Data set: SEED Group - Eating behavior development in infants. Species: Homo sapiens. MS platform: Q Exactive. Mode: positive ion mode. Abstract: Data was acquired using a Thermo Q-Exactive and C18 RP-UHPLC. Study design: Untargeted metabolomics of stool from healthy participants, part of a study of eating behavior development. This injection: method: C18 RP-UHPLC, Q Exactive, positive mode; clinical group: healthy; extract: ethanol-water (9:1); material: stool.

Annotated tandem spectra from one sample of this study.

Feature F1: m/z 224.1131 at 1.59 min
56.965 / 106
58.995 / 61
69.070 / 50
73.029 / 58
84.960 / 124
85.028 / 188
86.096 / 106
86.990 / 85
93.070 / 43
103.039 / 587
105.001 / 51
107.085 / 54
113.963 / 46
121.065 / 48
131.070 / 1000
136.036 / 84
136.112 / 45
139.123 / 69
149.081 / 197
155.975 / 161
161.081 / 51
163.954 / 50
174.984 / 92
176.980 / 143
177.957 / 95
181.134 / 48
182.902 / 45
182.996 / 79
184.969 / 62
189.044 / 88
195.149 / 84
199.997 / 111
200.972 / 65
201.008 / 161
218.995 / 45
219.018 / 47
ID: C8H18NO6+; most likely C8H14O6 as [M+NH4]+. No structure assigned.
Annotated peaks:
- m/z 69.070 C5H9+ (loss of C3H9NO6)
- m/z 73.029 C3H5O2+ (loss of C5H13NO4)
- m/z 85.028 C4H5O2+ (loss of C4H13NO4)
- m/z 93.070 C7H9+ (loss of CH9NO6)
- m/z 103.039 C4H7O3+ (loss of C4H11NO3)
- m/z 131.070 C6H11O3+ (loss of C2H7NO3)
- m/z 149.081 C6H13O4+ (loss of C2H5NO2)
- m/z 161.081 C7H13O4+ (loss of CH5NO2)

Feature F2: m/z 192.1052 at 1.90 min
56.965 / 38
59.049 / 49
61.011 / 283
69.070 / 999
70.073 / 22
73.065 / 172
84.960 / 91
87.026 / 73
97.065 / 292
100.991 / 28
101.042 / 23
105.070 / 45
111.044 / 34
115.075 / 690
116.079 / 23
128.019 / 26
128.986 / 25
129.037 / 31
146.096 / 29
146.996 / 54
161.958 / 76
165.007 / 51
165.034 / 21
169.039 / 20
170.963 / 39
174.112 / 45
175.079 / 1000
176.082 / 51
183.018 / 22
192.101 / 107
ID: Ion formula C8H18NO2S+; adduct and structure open.
Annotated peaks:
- m/z 59.049 C3H7O+ (loss of C5H11NOS)
- m/z 61.011 C2H5S+ (loss of C6H13NO2)
- m/z 69.070 C5H9+ (loss of C3H9NO2S)
- m/z 73.065 C4H9O+ (loss of C4H9NOS)
- m/z 87.026 C4H7S+ (loss of C4H11NO2)
- m/z 97.065 C6H9O+ (loss of C2H9NOS)
- m/z 105.070 C8H9+ (loss of H9NO2S)
- m/z 115.075 C6H11O2+ (loss of C2H7NS)
- m/z 175.079 C8H15O2S+ (loss of NH3)

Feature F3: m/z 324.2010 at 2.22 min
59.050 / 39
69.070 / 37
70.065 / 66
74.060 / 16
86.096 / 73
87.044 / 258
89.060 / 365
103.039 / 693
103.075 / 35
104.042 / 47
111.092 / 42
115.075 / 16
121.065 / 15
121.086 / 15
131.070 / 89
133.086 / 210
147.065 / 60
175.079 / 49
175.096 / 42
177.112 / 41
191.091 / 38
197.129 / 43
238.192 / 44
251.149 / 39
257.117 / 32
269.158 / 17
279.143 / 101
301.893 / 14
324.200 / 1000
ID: Ion formula C14H30NO7+; adduct and structure open. Another ion of the same compound would help confirm this.
Annotated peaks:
- m/z 59.050 C3H7O+
- m/z 69.070 C5H9+
- m/z 70.065 C4H8N+
- m/z 86.096 C5H12N+
- m/z 87.044 C4H7O2+
- m/z 89.060 C4H9O2+
- m/z 103.039 C4H7O3+
- m/z 103.075 C5H11O2+
- m/z 131.070 C6H11O3+ (loss of C8H19NO4)
- m/z 147.065 C6H11O4+ (loss of C8H19NO3)
- m/z 175.096 C8H15O4+ (loss of C6H15NO3)
- m/z 177.112 C8H17O4+ (loss of C6H13NO3)
- m/z 191.091 C8H15O5+ (loss of C6H15NO2)
- m/z 251.149 C11H23O6+ (loss of C3H7NO)
- m/z 279.143 C12H23O7+ (loss of C2H7N)
- m/z 324.200 C14H30NO7+ (precursor)

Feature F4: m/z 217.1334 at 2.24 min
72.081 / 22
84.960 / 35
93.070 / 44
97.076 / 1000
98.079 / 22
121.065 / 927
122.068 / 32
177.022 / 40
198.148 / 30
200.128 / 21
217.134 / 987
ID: Ion formula C13H17N2O+; adduct and structure open.
Annotated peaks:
- m/z 93.070 C7H9+ (loss of C6H8N2O)
- m/z 97.076 C5H9N2+ (loss of C8H8O)
- m/z 121.065 C8H9O+ (loss of C5H8N2)
- m/z 217.134 C13H17N2O+ (precursor)

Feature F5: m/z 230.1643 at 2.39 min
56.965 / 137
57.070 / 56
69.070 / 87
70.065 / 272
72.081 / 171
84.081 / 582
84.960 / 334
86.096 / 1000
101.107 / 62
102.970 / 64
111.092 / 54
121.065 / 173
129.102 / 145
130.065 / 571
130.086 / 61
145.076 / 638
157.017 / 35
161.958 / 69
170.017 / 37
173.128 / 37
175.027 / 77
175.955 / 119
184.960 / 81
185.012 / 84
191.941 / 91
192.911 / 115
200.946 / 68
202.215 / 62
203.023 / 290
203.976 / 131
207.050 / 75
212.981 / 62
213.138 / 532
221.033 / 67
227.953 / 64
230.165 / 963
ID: Ion formula C14H20N3+; adduct and structure open.
Annotated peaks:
- m/z 57.070 C4H9+ (loss of C10H11N3)
- m/z 69.070 C5H9+ (loss of C9H11N3)
- m/z 70.065 C4H8N+ (loss of C10H12N2)
- m/z 72.081 C4H10N+ (loss of C10H10N2)
- m/z 84.081 C5H10N+ (loss of C9H10N2)
- m/z 86.096 C5H12N+ (loss of C9H8N2)
- m/z 101.107 C5H13N2+ (loss of C9H7N)
- m/z 111.092 C6H11N2+ (loss of C8H9N)
- m/z 130.065 C9H8N+ (loss of C5H12N2)
- m/z 145.076 C9H9N2+ (loss of C5H11N)
- m/z 213.138 C14H17N2+ (loss of NH3)
- m/z 230.165 C14H20N3+ (precursor)

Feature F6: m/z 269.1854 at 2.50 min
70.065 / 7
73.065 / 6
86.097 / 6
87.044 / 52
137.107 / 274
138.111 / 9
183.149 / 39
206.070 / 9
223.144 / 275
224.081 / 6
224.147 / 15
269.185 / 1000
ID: Tentative composition C14H25N2O3+.
Annotated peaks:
- m/z 87.044 C4H7O2+ (loss of C10H18N2O)
- m/z 137.107 C8H13N2+ (loss of C6H12O3)
- m/z 183.149 C10H19N2O+ (loss of C4H6O2)
- m/z 223.144 C12H19N2O2+ (loss of C2H6O)
- m/z 269.185 C14H25N2O3+ (precursor)

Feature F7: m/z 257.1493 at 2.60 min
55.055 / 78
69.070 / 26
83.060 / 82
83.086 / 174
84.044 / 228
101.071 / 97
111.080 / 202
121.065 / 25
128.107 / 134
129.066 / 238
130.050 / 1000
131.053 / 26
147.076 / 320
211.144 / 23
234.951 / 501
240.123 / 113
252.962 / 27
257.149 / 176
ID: C12H21N2O4+; most likely C12H20N2O4 as [M+H]+. No structure assigned. Class: Carboxylic acids and derivatives.
Chance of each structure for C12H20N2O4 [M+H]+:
- 0.17 N(2)-[(2E)-3-methylhex-2-enoyl]-glutamine, CCCC(C)=CC(=O)NC(CCC(N)=O)C(=O)O
- 0.06 5-amino-2-(hept-2-enoylamino)-5-oxopentanoic acid, CCCCC=CC(=O)NC(CCC(N)=O)C(=O)O (in silico)
- 0.77 something else
Annotated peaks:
- m/z 55.055 C4H7+
- m/z 83.060 C4H7N2+ (loss of C8H14O4)
- m/z 83.086 C6H11+ (loss of C6H10N2O4)
- m/z 84.044 C4H6NO+ (loss of C8H15NO3)
- m/z 101.071 C4H9N2O+ (loss of C8H12O3)
- m/z 111.080 C7H11O+ (loss of C5H10N2O3)
- m/z 128.107 C7H14NO+ (loss of C5H7NO3)
- m/z 129.066 C5H9N2O2+ (loss of C7H12O2)
- m/z 130.050 C5H8NO3+ (loss of C7H13NO)
- m/z 147.076 C5H11N2O3+ (loss of C7H10O)
- m/z 240.123 C12H18NO4+ (loss of NH3)
- m/z 257.149 C12H21N2O4+ (precursor)

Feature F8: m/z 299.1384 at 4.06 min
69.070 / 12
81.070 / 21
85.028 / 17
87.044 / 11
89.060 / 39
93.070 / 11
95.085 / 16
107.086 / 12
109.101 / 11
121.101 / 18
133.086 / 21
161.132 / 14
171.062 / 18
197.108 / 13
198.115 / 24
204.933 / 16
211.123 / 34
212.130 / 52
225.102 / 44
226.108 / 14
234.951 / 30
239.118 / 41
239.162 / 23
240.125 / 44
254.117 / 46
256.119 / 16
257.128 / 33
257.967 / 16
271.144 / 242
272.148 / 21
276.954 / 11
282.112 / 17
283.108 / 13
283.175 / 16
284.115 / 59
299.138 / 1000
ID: Tentative composition C17H19N2O3+.
Annotated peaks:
- m/z 69.070 C5H9+
- m/z 81.070 C6H9+
- m/z 85.028 C4H5O2+
- m/z 87.044 C4H7O2+
- m/z 93.070 C7H9+
- m/z 95.085 C7H11+
- m/z 107.086 C8H11+ (loss of C9H8N2O3)
- m/z 109.101 C8H13+ (loss of C9H6N2O3)
- m/z 121.101 C9H13+ (loss of C8H6N2O3)
- m/z 197.108 C13H13N2+ (loss of C4H6O3)
- m/z 211.123 C14H15N2+ (loss of C3H4O3)
- m/z 212.130 C14H16N2+•
- m/z 225.102 C14H13N2O+ (loss of C3H6O2)
- m/z 239.118 C15H15N2O+ (loss of C2H4O2)
- m/z 240.125 C15H16N2O+•
- m/z 254.117 C16H16NO2+ (loss of CH3NO)
- m/z 257.128 C15H17N2O2+ (loss of C2H2O)
- m/z 271.144 C16H19N2O2+ (loss of CO)
- m/z 282.112 C17H16NO3+ (loss of NH3)
- m/z 283.108 C16H15N2O3+ (loss of CH4)
- m/z 284.115 C16H16N2O3+•
- m/z 299.138 C17H19N2O3+ (precursor)

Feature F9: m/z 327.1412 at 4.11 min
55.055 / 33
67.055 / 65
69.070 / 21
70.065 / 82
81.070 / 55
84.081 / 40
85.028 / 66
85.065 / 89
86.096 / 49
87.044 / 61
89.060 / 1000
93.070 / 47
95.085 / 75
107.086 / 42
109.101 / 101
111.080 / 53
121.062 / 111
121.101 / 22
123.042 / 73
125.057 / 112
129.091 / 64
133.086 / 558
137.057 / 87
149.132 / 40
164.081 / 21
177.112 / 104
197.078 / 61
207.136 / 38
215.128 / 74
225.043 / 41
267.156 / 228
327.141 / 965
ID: Ion formula C14H24NaO7+; adduct and structure open. Another ion of the same compound would help confirm this.
Annotated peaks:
- m/z 67.055 C5H7+
- m/z 81.070 C6H9+
- m/z 85.028 C4H5O2+
- m/z 85.065 C5H9O+
- m/z 87.044 C4H7O2+
- m/z 89.060 C4H9O2+
- m/z 93.070 C7H9+
- m/z 95.085 C7H11+
- m/z 107.086 C8H11+
- m/z 109.101 C8H13+
- m/z 111.080 C7H11O+
- m/z 121.062 C6H10NaO+
- m/z 123.042 C5H8NaO2+
- m/z 125.057 C5H10NaO2+
- m/z 129.091 C7H13O2+ (loss of C7H11NaO5)
- m/z 137.057 C6H10NaO2+ (loss of C8H14O5)
- m/z 177.112 C8H17O4+ (loss of C6H7NaO3)
- m/z 197.078 C8H14NaO4+ (loss of C6H10O3)
- m/z 215.128 C11H19O4+ (loss of C3H5NaO3)
- m/z 327.141 C14H24NaO7+ (precursor)

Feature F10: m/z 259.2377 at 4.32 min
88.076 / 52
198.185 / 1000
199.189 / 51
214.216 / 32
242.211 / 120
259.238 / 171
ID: C14H31N2O2+; most likely C14H30N2O2 as [M+H]+. No structure assigned.
Chance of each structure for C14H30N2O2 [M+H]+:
- 0.15 N-[2-(2-hydroxyethylamino)ethyl]decanamide, CCCCCCCCCC(=O)NCCNCCO
- 0.85 something else
Annotated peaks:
- m/z 88.076 C4H10NO+ (loss of C10H21NO)
- m/z 198.185 C12H24NO+ (loss of C2H7NO)
- m/z 242.211 C14H28NO2+ (loss of NH3)
- m/z 259.238 C14H31N2O2+ (precursor)

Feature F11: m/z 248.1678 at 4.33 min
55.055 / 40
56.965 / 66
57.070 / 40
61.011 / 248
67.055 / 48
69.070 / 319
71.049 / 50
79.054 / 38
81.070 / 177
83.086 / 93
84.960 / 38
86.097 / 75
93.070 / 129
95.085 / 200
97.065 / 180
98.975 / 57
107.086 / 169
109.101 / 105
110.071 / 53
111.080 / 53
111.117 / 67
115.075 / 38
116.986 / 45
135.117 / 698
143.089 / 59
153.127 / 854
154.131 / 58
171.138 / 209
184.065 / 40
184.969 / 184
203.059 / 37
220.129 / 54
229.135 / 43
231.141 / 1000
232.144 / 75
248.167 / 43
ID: Ion formula C12H26NO2S+; adduct and structure open.
Annotated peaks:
- m/z 55.055 C4H7+ (loss of C8H19NO2S)
- m/z 61.011 C2H5S+ (loss of C10H21NO2)
- m/z 67.055 C5H7+ (loss of C7H19NO2S)
- m/z 69.070 C5H9+ (loss of C7H17NO2S)
- m/z 71.049 C4H7O+ (loss of C8H19NOS)
- m/z 81.070 C6H9+ (loss of C6H17NO2S)
- m/z 83.086 C6H11+ (loss of C6H15NO2S)
- m/z 86.097 C5H12N+ (loss of C7H14O2S)
- m/z 93.070 C7H9+ (loss of C5H17NO2S)
- m/z 95.085 C7H11+ (loss of C5H15NO2S)
- m/z 97.065 C6H9O+ (loss of C6H17NOS)
- m/z 107.086 C8H11+ (loss of C4H15NO2S)
- m/z 109.101 C8H13+ (loss of C4H13NO2S)
- m/z 111.080 C7H11O+ (loss of C5H15NOS)
- m/z 111.117 C8H15+ (loss of C4H11NO2S)
- m/z 135.117 C10H15+ (loss of C2H11NO2S)
- m/z 143.089 C8H15S+ (loss of C4H11NO2)
- m/z 153.127 C10H17O+ (loss of C2H9NOS)
- m/z 171.138 C10H19O2+ (loss of C2H7NS)
- m/z 231.141 C12H23O2S+ (loss of NH3)
- m/z 248.167 C12H26NO2S+ (precursor)

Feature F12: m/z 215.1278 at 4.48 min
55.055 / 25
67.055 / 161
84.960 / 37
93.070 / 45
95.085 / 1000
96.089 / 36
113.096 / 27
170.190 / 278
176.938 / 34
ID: C11H19O4+; most likely C11H18O4 as [M+H]+. No structure assigned.
Annotated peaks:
- m/z 67.055 C5H7+ (loss of C6H12O4)
- m/z 93.070 C7H9+ (loss of C4H10O4)
- m/z 95.085 C7H11+ (loss of C4H8O4)

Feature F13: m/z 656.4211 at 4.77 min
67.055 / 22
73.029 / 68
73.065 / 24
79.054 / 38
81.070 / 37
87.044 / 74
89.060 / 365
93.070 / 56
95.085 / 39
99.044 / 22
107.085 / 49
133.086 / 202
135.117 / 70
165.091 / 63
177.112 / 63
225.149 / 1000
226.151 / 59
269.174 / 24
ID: C31H62NO13+; most likely C31H58O13 as [M+NH4]+. No structure assigned.
Annotated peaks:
- m/z 73.029 C3H5O2+
- m/z 87.044 C4H7O2+
- m/z 89.060 C4H9O2+
- m/z 93.070 C7H9+
- m/z 107.085 C8H11+
- m/z 135.117 C10H15+
- m/z 165.091 C10H13O2+
- m/z 177.112 C8H17O4+
- m/z 225.149 C13H21O3+

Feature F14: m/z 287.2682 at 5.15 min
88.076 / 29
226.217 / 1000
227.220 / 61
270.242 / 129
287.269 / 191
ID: C16H35N2O2+; most likely C16H34N2O2 as [M+H]+. No structure assigned.
Chance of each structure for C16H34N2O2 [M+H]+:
- 0.47 N-[2-(2-hydroxyethylamino)ethyl]dodecanamide, CCCCCCCCCCCC(=O)NCCNCCO
- 0.05 N-(2-aminoethyl)-N-(2-hydroxyethyl)dodecanamide, CCCCCCCCCCCC(=O)N(CCN)CCO
- 0.48 something else
Annotated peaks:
- m/z 226.217 C14H28NO+ (loss of C2H7NO)
- m/z 270.242 C16H32NO2+ (loss of NH3)
- m/z 287.269 C16H35N2O2+ (precursor)

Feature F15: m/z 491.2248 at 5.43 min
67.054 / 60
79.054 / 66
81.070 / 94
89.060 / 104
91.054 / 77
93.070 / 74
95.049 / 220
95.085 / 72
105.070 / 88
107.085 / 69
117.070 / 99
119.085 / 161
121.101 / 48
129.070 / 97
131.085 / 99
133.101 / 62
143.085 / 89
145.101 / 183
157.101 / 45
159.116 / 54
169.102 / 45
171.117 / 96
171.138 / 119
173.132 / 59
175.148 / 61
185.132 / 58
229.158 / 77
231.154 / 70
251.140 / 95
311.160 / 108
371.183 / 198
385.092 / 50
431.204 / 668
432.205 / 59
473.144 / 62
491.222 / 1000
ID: C24H36NaO9+; most likely C24H36O9 as [M+Na]+. No structure assigned.
Annotated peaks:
- m/z 67.054 C5H7+
- m/z 79.054 C6H7+
- m/z 81.070 C6H9+
- m/z 89.060 C4H9O2+
- m/z 91.054 C7H7+
- m/z 93.070 C7H9+
- m/z 95.049 C6H7O+
- m/z 95.085 C7H11+
- m/z 105.070 C8H9+
- m/z 107.085 C8H11+
- m/z 117.070 C9H9+
- m/z 119.085 C9H11+
- m/z 121.101 C9H13+
- m/z 129.070 C10H9+
- m/z 131.085 C10H11+
- m/z 143.085 C11H11+
- m/z 145.101 C11H13+
- m/z 157.101 C12H13+
- m/z 159.116 C12H15+
- m/z 169.102 C13H13+
- m/z 171.117 C13H15+
- m/z 171.138 C10H19O2+
- m/z 173.132 C13H17+
- m/z 175.148 C13H19+
- m/z 185.132 C14H17+
- m/z 229.158 C16H21O+
- m/z 251.140 C16H20NaO+
- m/z 311.160 C18H24NaO3+ (loss of C6H12O6)
- m/z 371.183 C20H28NaO5+ (loss of C4H8O4)
- m/z 431.204 C22H32NaO7+ (loss of C2H4O2)
- m/z 491.222 C24H36NaO9+ (precursor)

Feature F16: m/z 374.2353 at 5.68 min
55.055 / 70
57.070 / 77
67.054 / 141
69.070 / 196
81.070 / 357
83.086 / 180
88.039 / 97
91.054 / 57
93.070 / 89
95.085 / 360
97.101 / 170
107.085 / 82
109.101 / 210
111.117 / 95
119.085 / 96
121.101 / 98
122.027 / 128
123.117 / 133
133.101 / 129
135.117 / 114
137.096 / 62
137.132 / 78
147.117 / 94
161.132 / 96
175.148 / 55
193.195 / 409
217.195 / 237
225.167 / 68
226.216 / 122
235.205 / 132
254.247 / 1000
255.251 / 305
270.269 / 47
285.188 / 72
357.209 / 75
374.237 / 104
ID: C19H36NO4S+; most likely C19H35NO4S as [M+H]+. No structure assigned.
Chance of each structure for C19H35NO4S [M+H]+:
- 0.10 CCCCCCC=CCCCCCC(CC(=O)O)SCC(N)C(=O)O (in silico)
- 0.90 something else
Annotated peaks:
- m/z 55.055 C4H7+
- m/z 57.070 C4H9+
- m/z 67.054 C5H7+
- m/z 69.070 C5H9+
- m/z 81.070 C6H9+
- m/z 83.086 C6H11+
- m/z 88.039 C3H6NO2+
- m/z 91.054 C7H7+
- m/z 93.070 C7H9+
- m/z 95.085 C7H11+
- m/z 97.101 C7H13+
- m/z 107.085 C8H11+
- m/z 109.101 C8H13+
- m/z 111.117 C8H15+
- m/z 119.085 C9H11+
- m/z 121.101 C9H13+
- m/z 122.027 C3H8NO2S+
- m/z 123.117 C9H15+
- m/z 135.117 C10H15+
- m/z 137.096 C9H13O+
- m/z 137.132 C10H17+
- m/z 147.117 C11H15+
- m/z 161.132 C12H17+
- m/z 175.148 C13H19+ (loss of C6H17NO4S)
- m/z 193.195 C14H25+ (loss of C5H11NO4S)
- m/z 217.195 C16H25+ (loss of C3H11NO4S)
- m/z 225.167 C14H25S+ (loss of C5H11NO4)
- m/z 226.216 C14H28NO+ (loss of C5H8O3S)
- m/z 235.205 C16H27O+ (loss of C3H9NO3S)
- m/z 254.247 C16H32NO+ (loss of C3H4O3S)
- m/z 285.188 C16H29O2S+ (loss of C3H7NO2)
- m/z 357.209 C19H33O4S+ (loss of NH3)
- m/z 374.237 C19H36NO4S+ (precursor)

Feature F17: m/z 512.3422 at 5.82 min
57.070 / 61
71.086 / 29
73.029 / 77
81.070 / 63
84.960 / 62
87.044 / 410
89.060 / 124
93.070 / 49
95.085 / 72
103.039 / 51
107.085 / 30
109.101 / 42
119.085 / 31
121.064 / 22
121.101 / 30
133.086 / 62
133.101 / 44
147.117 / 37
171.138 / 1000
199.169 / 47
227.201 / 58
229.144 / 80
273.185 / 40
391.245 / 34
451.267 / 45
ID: C24H50NO10+; most likely C24H46O10 as [M+NH4]+. No structure assigned.
Chance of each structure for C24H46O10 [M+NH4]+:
- 0.22 CCCCCCCC(=O)OCCOCCOCCOCCOCCOCCOCCOC(C)=O
- 0.11 CCCCC(CC)C(=O)OCCOCCOCCOCCOCCOCCOCCOC(C)=O
- 0.09 CCCCCCCC(=O)OCCOCCOCCOCCOCCOCCOCCC(=O)OC
- 0.58 something else
Annotated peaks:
- m/z 57.070 C4H9+
- m/z 73.029 C3H5O2+
- m/z 81.070 C6H9+
- m/z 87.044 C4H7O2+
- m/z 89.060 C4H9O2+
- m/z 93.070 C7H9+
- m/z 95.085 C7H11+
- m/z 103.039 C4H7O3+
- m/z 109.101 C8H13+
- m/z 171.138 C10H19O2+
- m/z 199.169 C12H23O2+
- m/z 227.201 C14H27O2+
- m/z 229.144 C12H21O4+

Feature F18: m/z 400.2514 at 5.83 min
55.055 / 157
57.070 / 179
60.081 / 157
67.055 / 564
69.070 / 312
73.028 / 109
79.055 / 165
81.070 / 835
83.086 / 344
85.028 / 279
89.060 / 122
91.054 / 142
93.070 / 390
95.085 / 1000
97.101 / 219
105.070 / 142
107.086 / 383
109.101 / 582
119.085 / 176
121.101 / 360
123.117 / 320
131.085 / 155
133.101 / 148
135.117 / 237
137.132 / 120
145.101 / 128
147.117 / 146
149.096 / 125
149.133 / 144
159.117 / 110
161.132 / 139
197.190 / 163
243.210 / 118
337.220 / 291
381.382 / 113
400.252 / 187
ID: C21H38NO4S+; most likely C21H37NO4S as [M+H]+. No structure assigned.
Annotated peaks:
- m/z 55.055 C4H7+
- m/z 57.070 C4H9+
- m/z 60.081 C3H10N+
- m/z 67.055 C5H7+
- m/z 69.070 C5H9+
- m/z 73.028 C3H5O2+
- m/z 79.055 C6H7+
- m/z 81.070 C6H9+
- m/z 83.086 C6H11+
- m/z 85.028 C4H5O2+
- m/z 91.054 C7H7+
- m/z 93.070 C7H9+
- m/z 95.085 C7H11+
- m/z 97.101 C7H13+
- m/z 105.070 C8H9+
- m/z 107.086 C8H11+
- m/z 109.101 C8H13+
- m/z 119.085 C9H11+
- m/z 121.101 C9H13+
- m/z 123.117 C9H15+
- m/z 131.085 C10H11+
- m/z 135.117 C10H15+
- m/z 137.132 C10H17+
- m/z 145.101 C11H13+
- m/z 147.117 C11H15+
- m/z 149.096 C10H13O+
- m/z 149.133 C11H17+
- m/z 159.117 C12H15+
- m/z 161.132 C12H17+
- m/z 197.190 C13H25O+
- m/z 243.210 C18H27+ (loss of C3H11NO4S)
- m/z 337.220 C20H33O2S+ (loss of CH5NO2)
- m/z 400.252 C21H38NO4S+ (precursor)
